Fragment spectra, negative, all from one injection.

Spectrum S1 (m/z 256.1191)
picco 58.030: 15 "C2H4NO-";
picco 71.014: 12 "C3H3O2-";
picco 88.040: 100 "C3H6NO2-";
picco 114.020: 6 "C4H4NO3-";
picco 115.004: 23 "C4H3O4-";
picco 132.030: 6 "C4H6NO4-";
picco 140.108: 18 "C8H14NO-";
picco 141.092: 35 "C8H13O2-";
picco 212.129: 28 "C11H18NO3- loss of CO2";
picco 256.119: 54 "C12H18NO5- (precursor)"
Annotation: Likely formula C12H19NO5 ([M-H]-, ion C12H18NO5-). Class: Carboxylic acids and derivatives. Collision energy 27.5.

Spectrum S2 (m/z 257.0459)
picco 91.019: 34;
picco 93.035: 100 "C6H5O-";
picco 108.022: 2;
picco 109.029: 5 "C6H5O2-";
picco 121.030: 4 "C7H5O2-";
picco 135.009: 78;
picco 153.020: 34 "C7H5O4-";
picco 163.004: 85;
picco 242.059: 2;
picco 257.046: 12 "C14H9O5- (precursor)"
Annotation: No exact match. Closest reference: Robinetin, O=c1c(O)c(-c2cc(O)c(O)c(O)c2)oc2cc(O)ccc12 ([M-H]- 301.0354), shifted by -43.9898 (-CO2). Likely C14H10O5, observed as [M-H]-. Suggests a carboxyl group missing. The link is tentative. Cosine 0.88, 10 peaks. Collision energy 27.5.

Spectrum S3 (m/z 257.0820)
picco 69.035: 9 "C4H5O-";
picco 79.019: 9 "C5H3O-";
picco 81.035: 19 "C5H5O-";
picco 107.014: 42;
picco 108.022: 9;
picco 123.009: 10;
picco 151.004: 31;
picco 242.059: 100 "C14H10O4-•";
picco 243.062: 5;
picco 257.082: 42 "C15H13O4- (precursor)"
Annotation: Ion formula C15H13O4-; adduct and structure open. Collision energy 27.5.

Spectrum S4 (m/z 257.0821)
picco 80.027: 4 "C5H4O-•";
picco 91.019: 12;
picco 107.014: 12;
picco 108.022: 22 "C6H4O2-•";
picco 109.030: 9 "C6H5O2-";
picco 135.009: 14;
picco 136.017: 28 "C7H4O3-•";
picco 153.020: 5 "C7H5O4-";
picco 221.843: 5;
picco 257.082: 100 "C15H13O4- (precursor)"
Annotation: Tentative: Ononetin (C15H14O4, [M-H]-), c1(O)ccc(C(=O)Cc2ccc(OC)cc2)c(O)c1, or a close isomer. Collision energy 27.5.

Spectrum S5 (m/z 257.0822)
picco 65.040: 9 "C5H5-";
picco 67.019: 3;
picco 109.030: 100 "C6H5O2-";
picco 119.050: 4 "C8H7O-";
picco 136.017: 5;
picco 137.025: 3;
picco 147.045: 17 "C9H7O2-";
picco 148.017: 10;
picco 239.072: 4;
picco 257.082: 48 "C15H13O4- (precursor)"
Annotation: Ion formula C15H13O4-; adduct and structure open. Collision energy 27.5.

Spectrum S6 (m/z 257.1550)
picco 83.051: 1;
picco 134.038: 21 "C8H6O2-•";
picco 166.027: 14;
picco 173.061: 3 "C11H9O2- loss of C6H12";
picco 174.068: 1;
picco 187.077: 1 "C12H11O2- loss of C5H10";
picco 188.084: 1;
picco 221.155: 1;
picco 221.842: 1;
picco 257.155: 100 "C17H21O2- (precursor)"
Annotation: Likely formula C17H22O2 ([M-H]-, ion C17H21O2-). Collision energy 27.5.
Ranked candidates for C17H22O2 [M-H]-: 3-[(2E)-3,7-dimethylocta-2,6-dienyl]-4-hydroxybenzaldehyde, CC(C)=CCCC(C)=CCc1cc(C=O)ccc1O (in silico): 0.12; other: 0.88

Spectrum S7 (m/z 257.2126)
picco 183.176: 1;
picco 207.175: 1;
picco 209.191: 5 "C14H25O- loss of CH4O2";
picco 211.207: 66 "C14H27O- loss of CH2O2";
picco 212.210: 4;
picco 239.202: 1;
picco 257.212: 100 "C15H29O3- (precursor)"
Annotation: Ion formula C15H29O3-; adduct and structure open. Collision energy 27.5.

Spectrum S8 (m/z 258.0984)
picco 71.014: 12 "C3H3O2-";
picco 88.040: 100 "C3H6NO2-";
picco 114.020: 4;
picco 115.004: 21 "C4H3O4-";
picco 132.030: 14 "C4H6NO4-";
picco 142.087: 39 "C7H12NO2-";
picco 143.072: 21 "C7H11O3-";
picco 214.109: 28 "C10H16NO4- loss of CO2";
picco 240.088: 4 "C11H14NO5- loss of H2O";
picco 258.098: 79 "C11H16NO6- (precursor)"
Annotation: Ion formula C11H16NO6-; adduct and structure open. Collision energy 27.5.

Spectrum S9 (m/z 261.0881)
picco 59.014: 10 "C2H3O2-";
picco 74.025: 100 "C2H4NO2-";
picco 98.025: 23 "C4H4NO2-";
picco 116.035: 51 "C4H6NO3-";
picco 128.036: 11 "C5H6NO3-";
picco 131.038: 9;
picco 132.046: 38 "C8H6NO-";
picco 144.046: 24 "C9H6NO-";
picco 201.067: 12 "C11H9N2O2- loss of C2H4O2";
picco 261.088: 30 "C13H13N2O4- (precursor)"
Annotation: Ion formula C13H13N2O4-; adduct and structure open. Collision energy 27.5.

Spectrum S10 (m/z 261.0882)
picco 58.030: 27 "C2H4NO-";
picco 74.025: 34 "C2H4NO2-";
picco 128.036: 31 "C5H6NO3-";
picco 131.038: 54 "C8H5NO-•";
picco 132.046: 60 "C8H6NO-";
picco 157.077: 31 "C10H9N2-";
picco 158.061: 35 "C10H8NO-";
picco 175.088: 35 "C10H11N2O- loss of C3H2O3";
picco 219.078: 35 "C11H11N2O3- loss of C2H2O";
picco 261.088: 100 "C13H13N2O4- (precursor)"
Annotation: Ion formula C13H13N2O4-; adduct and structure open. Class: Carboxylic acids and derivatives. Collision energy 27.5.

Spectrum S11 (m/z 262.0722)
picco 59.014: 5 "C2H3O2-";
picco 71.014: 12 "C3H3O2-";
picco 115.004: 25 "C4H3O4-";
picco 146.061: 100 "C9H8NO-";
picco 147.045: 23 "C9H7O2-";
picco 156.082: 7 "C11H10N-";
picco 174.092: 7 "C11H12NO- loss of C2O4";
picco 200.072: 10 "C12H10NO2- loss of CH2O3";
picco 218.082: 54 "C12H12NO3- loss of CO2";
picco 262.072: 50 "C13H12NO5- (precursor)"
Annotation: Ion formula C13H12NO5-; adduct and structure open. Collision energy 27.5.

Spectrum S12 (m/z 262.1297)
picco 59.014: 6 "C2H3O2-";
picco 79.055: 5 "C6H7-";
picco 140.108: 8 "C8H14NO-";
picco 168.103: 11 "C9H14NO2- loss of C2H6O4";
picco 170.082: 62 "C8H12NO3- loss of C3H8O3";
picco 172.135: 19 "C9H18NO2- loss of C2H2O4";
picco 200.129: 17 "C10H18NO3- loss of CH2O3";
picco 202.109: 47 "C9H16NO4- loss of C2H4O2";
picco 218.140: 4 "C10H20NO4- loss of CO2";
picco 262.130: 100 "C11H20NO6- (precursor)"
Annotation: Ion formula C11H20NO6-; adduct and structure open. Collision energy 27.5.

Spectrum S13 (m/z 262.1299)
picco 59.014: 10 "C2H3O2-";
picco 85.030: 32 "C4H5O2-";
picco 96.046: 38 "C5H6NO-";
picco 142.015: 25 "C5H4NO4-";
picco 168.103: 10 "C9H14NO2- loss of C2H6O4";
picco 170.082: 67 "C8H12NO3- loss of C3H8O3";
picco 172.135: 24 "C9H18NO2- loss of C2H2O4";
picco 200.130: 15 "C10H18NO3- loss of CH2O3";
picco 202.109: 52 "C9H16NO4- loss of C2H4O2";
picco 262.130: 100 "C11H20NO6- (precursor)"
Annotation: Ion formula C11H20NO6-; adduct and structure open. Collision energy 27.5.

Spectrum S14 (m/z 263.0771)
picco 52.075: 1;
picco 59.014: 100 "C2H3O2-";
picco 70.030: 5;
picco 71.014: 4;
picco 73.030: 2;
picco 83.014: 1;
picco 96.993: 2;
picco 101.024: 2;
picco 113.025: 1;
picco 114.020: 5
Annotation: Likely formula C10H16O8 ([M-H]-, ion C10H15O8-). Collision energy 27.5.

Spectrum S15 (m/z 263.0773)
picco 59.014: 100 "C2H3O2-";
picco 70.882: 2;
picco 71.014: 2;
picco 85.030: 2;
picco 101.025: 2;
picco 177.129: 2;
picco 221.119: 2
Annotation: Likely formula C10H16O8 ([M-H]-, ion C10H15O8-). Collision energy 27.5.

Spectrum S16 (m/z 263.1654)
picco 59.014: 3;
picco 71.014: 2;
picco 172.038: 1;
picco 179.071: 1;
picco 180.079: 2;
picco 187.113: 19 "C13H15O- loss of C3H8O2";
picco 205.123: 100 "C13H17O2- loss of C3H6O";
picco 206.127: 5;
picco 249.114: 3;
picco 263.165: 53 "C16H23O3- (precursor)"
Annotation: Likely formula C16H24O3 ([M-H]-, ion C16H23O3-). Collision energy 27.5.

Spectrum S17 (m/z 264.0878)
picco 70.030: 22 "C3H4NO-";
picco 71.014: 5 "C3H3O2-";
picco 91.055: 7 "C7H7-";
picco 96.993: 7 "C4HO3-";
picco 114.020: 100 "C4H4NO3-";
picco 117.035: 9 "C8H5O-";
picco 134.061: 23 "C8H8NO-";
picco 146.046: 5 "C5H8NO4-";
picco 188.071: 4 "C11H10NO2- loss of C2H4O3";
picco 232.062: 11 "C12H10NO4- loss of CH4O"
Annotation: Likely formula C13H15NO5 ([M-H]-, ion C13H14NO5-). Class: Carboxylic acids and derivatives. Collision energy 27.5.
Ranked candidates for C13H15NO5 [M-H]-: 4-methoxy-4-oxo-2-[(2-phenylacetyl)amino]butanoic acid, COC(=O)CC(NC(=O)Cc1ccccc1)C(=O)O: 0.26; COC(=O)C(CC(=O)O)NC(=O)Cc1ccccc1 (in silico): 0.07; other: 0.67

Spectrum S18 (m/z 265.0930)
picco 59.014: 55 "C2H3O2-";
picco 71.014: 31 "C3H3O2-";
picco 85.030: 21 "C4H5O2-";
picco 89.025: 23 "C3H5O3-";
picco 101.025: 16 "C4H5O3-";
picco 103.040: 31 "C4H7O3-";
picco 117.056: 12 "C5H9O3-";
picco 119.035: 10 "C4H7O4-";
picco 133.051: 75 "C5H9O4-";
picco 265.093: 100 "C10H17O8- (precursor)"
Annotation: Likely formula C10H18O8 ([M-H]-, ion C10H17O8-). Class: Organooxygen compounds. Collision energy 27.5.
Ranked candidates for C10H18O8 [M-H]-: CC(C)(OC1OC(CO)C(O)C(O)C1O)C(=O)O: 0.23; other: 0.77

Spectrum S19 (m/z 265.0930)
picco 59.014: 53 "C2H3O2-";
picco 71.014: 32 "C3H3O2-";
picco 85.030: 26 "C4H5O2-";
picco 89.024: 27 "C3H5O3-";
picco 101.024: 17 "C4H5O3-";
picco 103.040: 36 "C4H7O3-";
picco 113.025: 11 "C5H5O3-";
picco 117.056: 30 "C5H9O3-";
picco 133.051: 33 "C5H9O4-";
picco 265.093: 100 "C10H17O8- (precursor)"
Annotation: Likely formula C10H18O8 ([M-H]-, ion C10H17O8-). Collision energy 27.5.
Ranked candidates for C10H18O8 [M-H]-: CC(C)(OC1OC(CO)C(O)C(O)C1O)C(=O)O: 0.23; other: 0.77

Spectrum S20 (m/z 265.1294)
picco 59.014: 60 "C2H3O2-";
picco 71.014: 100 "C3H3O2-";
picco 73.030: 34 "C3H5O2-";
picco 83.014: 17 "C4H3O2-";
picco 85.030: 48 "C4H5O2-";
picco 101.025: 80 "C4H5O3-";
picco 113.025: 37 "C5H5O3-";
picco 133.051: 49;
picco 161.046: 43 "C6H9O5-";
picco 265.129: 19 "C11H21O7- (precursor)"
Annotation: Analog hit: a known compound | CCCCCOC1(CO)OCC(O)C(O)C1O | [M-H]- | delta +15.9949 | +O. Ion C11H21O7-, neutral C11H22O7. Suggests an extra oxygen (hydroxylated or oxidized form). The link is tentative. Collision energy 27.5.

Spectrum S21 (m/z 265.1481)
picco 79.957: 2;
picco 96.960: 100 "HO4S-";
picco 221.192: 1;
picco 265.148: 77 "C12H25O4S- (precursor)"
Annotation: Likely formula C12H26O4S ([M-H]-, ion C12H25O4S-). Class: Organic sulfuric acids and derivatives. Collision energy 27.5.
Ranked candidates for C12H26O4S [M-H]-: Dodecyl sulfate, CCCCCCCCCCCCOS(=O)(=O)O: 0.30; dodecan-6-yl hydrogen sulfate, CCCCCCC(CCCCC)OS(=O)(=O)O: 0.06; dodecan-5-yl hydrogen sulfate, CCCCCCCC(CCCC)OS(=O)(=O)O: 0.06; 2-methylundecyl hydrogen sulfate, CCCCCCCCCC(C)COS(=O)(=O)O: 0.04; 7-methylundecyl hydrogen sulfate, CCCCC(C)CCCCCCOS(=O)(=O)O: 0.04; other: 0.50

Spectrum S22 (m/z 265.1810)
picco 57.035: 83 "C3H5O-";
picco 59.014: 66 "C2H3O2-";
picco 71.014: 15 "C3H3O2-";
picco 96.960: 14;
picco 101.024: 8 "C4H5O3-";
picco 163.041: 15;
picco 178.063: 6;
picco 193.160: 11 "C13H21O- loss of C3H4O2";
picco 221.155: 7 "C14H21O2- loss of C2H4O";
picco 265.181: 100 "C16H25O3- (precursor)"
Annotation: Likely formula C16H26O3 ([M-H]-, ion C16H25O3-). Collision energy 27.5.

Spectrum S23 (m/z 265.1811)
picco 57.035: 13 "C3H5O-";
picco 59.014: 100 "C2H3O2-";
picco 60.993: 1;
picco 71.014: 9 "C3H3O2-";
picco 96.960: 5;
picco 101.025: 1;
picco 163.040: 2;
picco 178.063: 1;
picco 193.160: 8 "C13H21O- loss of C3H4O2";
picco 265.181: 88 "C16H25O3- (precursor)"
Annotation: Ion C16H25O3-; neutral C16H26O3, RDBE 4; structure open. Collision energy 27.5.

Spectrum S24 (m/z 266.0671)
picco 91.019: 1;
picco 93.035: 4 "C6H5O-";
picco 118.030: 13 "C7H4NO-";
picco 136.041: 100 "C7H6NO2-";
picco 137.044: 3;
picco 146.061: 9 "C9H8NO-";
picco 162.057: 2;
picco 234.041: 2;
picco 239.035: 3
Annotation: Likely formula C12H13NO6 ([M-H]-, ion C12H12NO6-). Class: Carboxylic acids and derivatives. Collision energy 27.5.
Ranked candidates for C12H13NO6 [M-H]-: COC(=O)C(CC(=O)O)NC(=O)c1ccccc1O (in silico): 0.17; other: 0.83

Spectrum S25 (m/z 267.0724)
picco 59.014: 24 "C2H3O2-";
picco 71.014: 34 "C3H3O2-";
picco 75.009: 16 "C2H3O3-";
picco 85.030: 32 "C4H5O2-";
picco 87.009: 20 "C3H3O3-";
picco 89.024: 10 "C3H5O3-";
picco 95.014: 6 "C5H3O2-";
picco 99.009: 10 "C4H3O3-";
picco 113.025: 40 "C5H5O3-";
picco 267.072: 100 "C9H15O9- (precursor)"
Annotation: Likely formula C9H16O9 ([M-H]-, ion C9H15O9-). Collision energy 27.5.
Ranked candidates for C9H16O9 [M-H]-: O=C(O)C1OC(OCC(O)CO)C(O)C(O)C1O (in silico): 0.06; O=C(O)C1OC(C(O)C(O)CO)C(O)C(O)C1O: 0.05; O=C(O)C1OC(OC(CO)CO)C(O)C(O)C1O (in silico): 0.04; other: 0.85

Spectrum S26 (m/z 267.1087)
picco 59.014: 100 "C2H3O2-";
picco 71.014: 98 "C3H3O2-";
picco 73.030: 28 "C3H5O2-";
picco 83.014: 16 "C4H3O2-";
picco 85.030: 41 "C4H5O2-";
picco 89.025: 43 "C3H5O3-";
picco 101.025: 86 "C4H5O3-";
picco 113.025: 43 "C5H5O3-";
picco 161.046: 45 "C6H9O5-";
picco 267.107: 37 "C10H19O8- (precursor)"
Annotation: Ion formula C10H19O8-; adduct and structure open. Collision energy 27.5.

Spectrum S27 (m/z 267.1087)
picco 59.014: 100 "C2H3O2-";
picco 71.014: 93 "C3H3O2-";
picco 73.030: 32 "C3H5O2-";
picco 85.030: 40 "C4H5O2-";
picco 89.025: 39 "C3H5O3-";
picco 101.025: 81 "C4H5O3-";
picco 113.025: 42 "C5H5O3-";
picco 119.035: 16 "C4H7O4-";
picco 161.046: 55 "C6H9O5-";
picco 267.109: 34 "C10H19O8- (precursor)"
Annotation: Ion formula C10H19O8-; adduct and structure open. Collision energy 27.5.

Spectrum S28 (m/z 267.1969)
picco 69.035: 6 "C4H5O-";
picco 71.050: 12 "C4H7O-";
picco 80.027: 2;
picco 101.024: 2;
picco 221.191: 3;
picco 223.040: 2;
picco 223.207: 100 "C15H27O- loss of CO2";
picco 224.210: 5;
picco 252.043: 8;
picco 267.197: 57 "C16H27O3- (precursor)"
Annotation: Likely formula C16H28O3 ([M-H]-, ion C16H27O3-). Collision energy 27.5.

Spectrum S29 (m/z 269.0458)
picco 63.024: 1;
picco 91.019: 4;
picco 132.022: 1;
picco 133.030: 40 "C8H5O2-";
picco 135.009: 7;
picco 201.056: 2;
picco 224.048: 2;
picco 225.053: 2;
picco 227.035: 1 "C13H7O4- loss of C2H2O";
picco 269.046: 100 "C15H9O5- (precursor)"
Annotation: C15H10O5, seen as [M-H]-. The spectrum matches 7,3',4'-Trihydroxyflavone, c1c(-c2ccc(O)c(O)c2)oc2cc(O)ccc2c1=O (MSI level 2). Ambiguous: 7,8,4'-trihydroxyflavone (O=c1cc(-c2ccc(O)cc2)oc2c(O)c(O)ccc12) fits too. Collision energy 27.5.

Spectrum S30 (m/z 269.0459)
picco 91.019: 8;
picco 133.030: 43 "C8H5O2-";
picco 135.009: 13;
picco 197.061: 3 "C13H9O2- loss of C2O3";
picco 201.056: 3;
picco 213.056: 4 "C13H9O3- loss of C2O2";
picco 225.055: 3 "C14H9O3- loss of CO2";
picco 227.035: 3 "C13H7O4- loss of C2H2O";
picco 241.052: 4 "C14H9O4- loss of CO";
picco 269.046: 100 "C15H9O5- (precursor)"
Annotation: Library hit: sulfuretin; C15H10O5; [M-H]-; O=C1C(=Cc2ccc(O)c(O)c2)Oc2cc(O)ccc21. Ambiguous: 7,3',4'-Trihydroxyflavone (O=c1cc(-c2ccc(O)c(O)c2)oc2cc(O)ccc12) fits too. Collision energy 27.5.

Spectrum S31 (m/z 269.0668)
picco 87.009: 10 "C3H3O3-";
picco 123.082: 12 "C8H11O-";
picco 137.061: 16 "C8H9O2-";
picco 148.053: 39 "C9H8O2-•";
picco 179.072: 30 "C10H11O3- loss of C2H2O4";
picco 192.043: 10 "C10H8O4-•";
picco 207.066: 39 "C11H11O4- loss of CH2O3";
picco 209.046: 60 "C10H9O5- loss of C2H4O2";
picco 225.113: 16;
picco 269.067: 100 "C12H13O7- (precursor)"
Annotation: Ion formula C12H13O7-; adduct and structure open. Collision energy 27.5.

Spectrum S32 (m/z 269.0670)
picco 93.035: 41 "C6H5O-";
picco 121.030: 100 "C7H5O2-";
picco 123.082: 4;
picco 137.025: 94 "C7H5O3-";
picco 140.072: 5;
picco 149.046: 3;
picco 151.040: 3;
picco 209.045: 4 "C10H9O5- loss of C2H4O2";
picco 225.113: 5;
picco 269.067: 7 "C12H13O7- (precursor)"
Annotation: Likely formula C12H14O7 ([M-H]-, ion C12H13O7-). Collision energy 27.5.

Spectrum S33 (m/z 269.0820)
picco 67.019: 8 "C4H3O-";
picco 107.050: 4 "C7H7O-";
picco 135.009: 4;
picco 157.066: 22 "C11H9O-";
picco 201.056: 13 "C12H9O3- loss of C4H4O";
picco 209.061: 4 "C14H9O2- loss of C2H4O2";
picco 225.092: 4 "C15H13O2- loss of CO2";
picco 241.087: 6 "C15H13O3- loss of CO";
picco 254.059: 4 "C15H10O4-•";
picco 269.082: 100 "C16H13O4- (precursor)"
Annotation: Ion formula C16H13O4-; adduct and structure open. Collision energy 27.5.

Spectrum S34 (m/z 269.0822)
picco 87.045: 2;
picco 91.019: 43;
picco 121.029: 1;
picco 135.009: 80;
picco 136.012: 2;
picco 153.020: 19 "C7H5O4-";
picco 239.035: 2;
picco 241.051: 2;
picco 254.059: 12 "C15H10O4-•";
picco 269.082: 100 "C16H13O4- (precursor)"
Annotation: Ion formula C16H13O4-; adduct and structure open. Collision energy 27.5.

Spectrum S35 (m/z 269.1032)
picco 57.035: 9 "C3H5O-";
picco 121.030: 13 "C7H5O2-";
picco 123.082: 94 "C8H11O-";
picco 153.129: 6 "C10H17O-";
picco 163.113: 8 "C11H15O-";
picco 179.108: 7 "C11H15O2- loss of C2H2O4";
picco 207.102: 5 "C12H15O3- loss of CH2O3";
picco 225.113: 100 "C12H17O4- loss of CO2";
picco 226.117: 5;
picco 269.103: 64 "C13H17O6- (precursor)"
Annotation: Likely formula C13H18O6 ([M-H]-, ion C13H17O6-). Collision energy 27.5.

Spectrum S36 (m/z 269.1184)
picco 148.017: 5;
picco 183.081: 6 "C13H11O- loss of C4H6O2";
picco 195.082: 8 "C14H11O- loss of C3H6O2";
picco 211.076: 15 "C14H11O2- loss of C3H6O";
picco 221.061: 13 "C15H9O2- loss of C2H8O";
picco 225.092: 23 "C15H13O2- loss of C2H4O";
picco 239.071: 100 "C15H11O3- loss of C2H6";
picco 240.075: 5;
picco 254.095: 63 "C16H14O3-•";
picco 269.118: 24 "C17H17O3- (precursor)"
Annotation: Likely formula C17H18O3 ([M-H]-, ion C17H17O3-). Collision energy 27.5.

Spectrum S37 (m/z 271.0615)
picco 132.022: 11;
picco 156.058: 9;
picco 176.012: 9;
picco 183.045: 21 "C12H7O2- loss of C3H4O3";
picco 184.053: 33 "C12H8O2-•";
picco 191.035: 11 "C10H7O4- loss of C5H4O";
picco 212.048: 100 "C13H8O3-•";
picco 227.071: 49 "C14H11O3- loss of CO2";
picco 256.038: 11 "C14H8O5-•";
picco 271.061: 21 "C15H11O5- (precursor)"
Annotation: Ion formula C15H11O5-; adduct and structure open. Collision energy 27.5.

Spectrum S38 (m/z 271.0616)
picco 143.050: 16 "C10H7O-";
picco 181.067: 6 "C13H9O- loss of C2H2O4";
picco 185.061: 17 "C12H9O2- loss of C3H2O3";
picco 209.061: 13 "C14H9O2- loss of CH2O3";
picco 211.040: 5 "C13H7O3- loss of C2H4O2";
picco 225.056: 11 "C14H9O3- loss of CH2O2";
picco 227.072: 56 "C14H11O3- loss of CO2";
picco 253.051: 100 "C15H9O4- loss of H2O";
picco 254.054: 6;
picco 271.061: 61 "C15H11O5- (precursor)"
Annotation: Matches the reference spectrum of Thunberginol c. Formula C15H12O5, ion [M-H]-, structure O=C1OC(c2ccc(O)cc2)Cc2cc(O)cc(O)c21. A positional isomer or stereoisomer could give the same spectrum. Collision energy 27.5.

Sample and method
Study organism: Amorpha fruticosa
Mass spectrometer: Q Exactive
Study: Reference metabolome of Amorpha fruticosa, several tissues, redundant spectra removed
